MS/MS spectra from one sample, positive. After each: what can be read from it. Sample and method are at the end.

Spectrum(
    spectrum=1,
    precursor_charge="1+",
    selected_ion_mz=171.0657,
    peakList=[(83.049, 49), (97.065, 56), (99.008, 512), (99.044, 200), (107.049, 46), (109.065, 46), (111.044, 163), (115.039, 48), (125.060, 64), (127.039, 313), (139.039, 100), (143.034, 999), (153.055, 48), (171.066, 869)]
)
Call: Ion formula C8H11O4+; adduct and structure open. Estimated probability 0.99. RT = 1.0 min

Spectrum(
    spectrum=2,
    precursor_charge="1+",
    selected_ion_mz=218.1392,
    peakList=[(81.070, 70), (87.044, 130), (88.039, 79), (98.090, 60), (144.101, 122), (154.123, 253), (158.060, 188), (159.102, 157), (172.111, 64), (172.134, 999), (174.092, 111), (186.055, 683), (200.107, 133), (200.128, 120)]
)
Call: Fragment formulas: 172.134 C9H18NO2+, 159.102 C8H15O3+, 154.123 C9H16NO+. Ion formula C10H20NO4+; adduct and structure open. Estimated probability 1.00. RT = 1.0 min

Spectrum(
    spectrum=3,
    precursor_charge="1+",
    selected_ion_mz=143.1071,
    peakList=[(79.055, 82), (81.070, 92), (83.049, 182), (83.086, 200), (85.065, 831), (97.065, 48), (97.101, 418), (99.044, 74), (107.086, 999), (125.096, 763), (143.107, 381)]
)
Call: Fragments: 107.086 C8H11+, 85.065 C5H9O+. Ion formula C8H15O2+; adduct and structure open. Estimated probability 1.00. RT = 1.0 min

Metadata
MS platform: Q Exactive
Run type: blank
Title: Homechem LCMS data
